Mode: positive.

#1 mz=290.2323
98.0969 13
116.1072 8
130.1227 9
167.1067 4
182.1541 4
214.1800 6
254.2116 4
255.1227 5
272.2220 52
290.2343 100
Ion C15H32NO4+, likely [M+H]+ of C15H31NO4; structure open. Likely class: Fatty Acyls. RT 4.3 min.
Fragment ions: 290.2343 C15H32NO4+ (precursor) | 272.2220 C15H30NO3+ loss of H2O | 254.2116 C15H28NO2+ loss of 2 H2O | 214.1800 C12H24NO2+ loss of C3H8O2 | 130.1227 C7H16NO+ loss of C8H16O3 | 116.1072 C6H14NO+ loss of C9H18O3 | 98.0969 C6H12N+ loss of C9H20O4

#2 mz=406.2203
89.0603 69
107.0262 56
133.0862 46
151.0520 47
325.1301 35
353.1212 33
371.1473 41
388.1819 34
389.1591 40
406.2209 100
Ion C16H37ClNO8+, likely [M+NH4]+ of C16H33ClO8; structure open. Likely class: Organooxygen compounds. RT 5.1 min.
Fragment ions: 406.2209 C16H37ClNO8+ (precursor) | 151.0520 C6H12ClO2+ | 133.0862 C6H13O3+ | 107.0262 C4H8ClO+ | 89.0603 C4H9O2+
Candidates for C16H33ClO8 [M+NH4]+, with the chance of each: OCCOCCOCCOCCOCCOCCOCCOCCCl (47%) | none of these (53%)

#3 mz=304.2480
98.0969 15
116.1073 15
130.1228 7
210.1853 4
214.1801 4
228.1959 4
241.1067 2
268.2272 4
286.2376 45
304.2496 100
Ion C16H34NO4+, likely [M+H]+ of C16H33NO4; structure open. RT 4.7 min.
Fragment ions: 304.2496 C16H34NO4+ (precursor) | 286.2376 C16H32NO3+ loss of H2O | 268.2272 C16H30NO2+ loss of 2 H2O | 228.1959 C13H26NO2+ loss of C3H8O2 | 214.1801 C12H24NO2+ loss of C4H10O2 | 210.1853 C13H24NO+ loss of C3H10O3 | 130.1228 C7H16NO+ loss of C9H18O3 | 116.1073 C6H14NO+ loss of C10H20O3 | 98.0969 C6H12N+
Candidates for C16H33NO4 [M+H]+, with the chance of each: CC(O)CN(CCCCCCCCCC(=O)O)CC(C)O (in silico) (16%) | none of these (84%)

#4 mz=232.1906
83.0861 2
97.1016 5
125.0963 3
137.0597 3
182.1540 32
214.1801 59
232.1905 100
Ion C12H26NO3+, likely [M+H]+ of C12H25NO3; structure open. RT 4.1 min.
Fragment ions: 232.1905 C12H26NO3+ (precursor) | 214.1801 C12H24NO2+ loss of H2O | 182.1540 C11H20NO+ loss of CH6O2 | 125.0963 C8H13O+ loss of C4H13NO2 | 97.1016 C7H13+ loss of C5H13NO3

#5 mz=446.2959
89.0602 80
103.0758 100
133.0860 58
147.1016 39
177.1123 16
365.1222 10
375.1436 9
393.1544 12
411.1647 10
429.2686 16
Ion C19H44NO10+, likely [M+NH4]+ of C19H40O10; structure open. Likely class: Organooxygen compounds. RT 4.4 min.
Fragment ions: 177.1123 C8H17O4+ | 147.1016 C7H15O3+ | 133.0860 C6H13O3+ | 103.0758 C5H11O2+ | 89.0602 C4H9O2+
Candidates for C19H40O10 [M+NH4]+, with the chance of each: nonaethylene glycol monomethyl ether, COCCOCCOCCOCCOCCOCCOCCOCCOCCO (25%) | none of these (75%)

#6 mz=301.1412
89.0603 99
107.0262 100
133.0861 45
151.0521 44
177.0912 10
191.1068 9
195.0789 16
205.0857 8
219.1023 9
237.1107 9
Ion C12H26ClO6+, likely [M+H]+ of C12H25ClO6; structure open. Likely class: Organooxygen compounds. RT 4.5 min.
Fragment ions: 195.0789 C8H16ClO3+ loss of C4H10O3 | 151.0521 C6H12ClO2+ loss of C6H14O4 | 133.0861 C6H13O3+ loss of C6H13ClO3 | 107.0262 C4H8ClO+ loss of C8H18O5 | 89.0603 C4H9O2+
Candidates for C12H25ClO6 [M+H]+, with the chance of each: OCCOCCOCCOCCOCCOCCCl (48%) | none of these (52%)

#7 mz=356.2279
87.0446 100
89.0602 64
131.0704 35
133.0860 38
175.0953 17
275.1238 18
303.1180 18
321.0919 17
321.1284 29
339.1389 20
Ion C15H34NO8+, likely [M+NH4]+ of C15H30O8; structure open. RT 4.2 min.
Fragment ions: 133.0860 C6H13O3+ | 131.0704 C6H11O3+ | 89.0602 C4H9O2+ | 87.0446 C4H7O2+

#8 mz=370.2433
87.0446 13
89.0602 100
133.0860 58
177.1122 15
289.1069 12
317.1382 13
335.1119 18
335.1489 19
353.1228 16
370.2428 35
Ion C16H36NO8+, likely [M+NH4]+ of C16H32O8; structure open. RT 4.3 min.
Fragment ions: 370.2428 C16H36NO8+ (precursor) | 177.1122 C8H17O4+ loss of C8H19NO4 | 133.0860 C6H13O3+ | 89.0602 C4H9O2+ | 87.0446 C4H7O2+

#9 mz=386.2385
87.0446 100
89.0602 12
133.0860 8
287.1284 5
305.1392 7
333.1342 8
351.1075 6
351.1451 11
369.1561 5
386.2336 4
Ion C16H36NO9+, likely [M+NH4]+ of C16H32O9; structure open. RT 4.3 min.
Fragment ions: 133.0860 C6H13O3+ | 89.0602 C4H9O2+ | 87.0446 C4H7O2+

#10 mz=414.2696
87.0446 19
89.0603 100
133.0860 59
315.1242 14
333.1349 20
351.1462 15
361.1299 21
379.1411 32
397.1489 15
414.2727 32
Ion C18H40NO9+, likely [M+NH4]+ of C18H36O9; structure open. RT 4.5 min.
Fragment ions: 414.2727 C18H40NO9+ (precursor) | 133.0860 C6H13O3+ | 89.0603 C4H9O2+ | 87.0446 C4H7O2+
Candidates for C18H36O9 [M+NH4]+, with the chance of each: C=COCCOCCOCCOCCOCCOCCOCCOCCO (27%) | none of these (73%)

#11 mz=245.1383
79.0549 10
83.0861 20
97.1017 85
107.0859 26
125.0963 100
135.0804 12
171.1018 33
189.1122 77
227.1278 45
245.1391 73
Composition C12H21O5+; not identified further. RT 5.0 min.
Fragment ions: 245.1391 C12H21O5+ (precursor) | 227.1278 C12H19O4+ loss of H2O | 189.1122 C9H17O4+ loss of C3H4O | 171.1018 C9H15O3+ loss of C3H6O2 | 135.0804 C9H11O+ loss of C3H10O4 | 125.0963 C8H13O+ loss of C4H8O4 | 107.0859 C8H11+ loss of C4H10O5 | 97.1017 C7H13+ loss of C5H8O5 | 83.0861 C6H11+ loss of C6H10O5 | 79.0549 C6H7+ loss of C6H14O5

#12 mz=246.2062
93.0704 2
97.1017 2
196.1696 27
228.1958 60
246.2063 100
Ion C13H28NO3+, likely [M+H]+ of C13H27NO3; structure open. Likely class: Fatty Acyls. RT 4.8 min.
Fragment ions: 246.2063 C13H28NO3+ (precursor) | 228.1958 C13H26NO2+ loss of H2O | 196.1696 C12H22NO+ loss of CH6O2

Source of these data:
Source given for the study: environmental samples
MS platform: Q Exactive
Preparation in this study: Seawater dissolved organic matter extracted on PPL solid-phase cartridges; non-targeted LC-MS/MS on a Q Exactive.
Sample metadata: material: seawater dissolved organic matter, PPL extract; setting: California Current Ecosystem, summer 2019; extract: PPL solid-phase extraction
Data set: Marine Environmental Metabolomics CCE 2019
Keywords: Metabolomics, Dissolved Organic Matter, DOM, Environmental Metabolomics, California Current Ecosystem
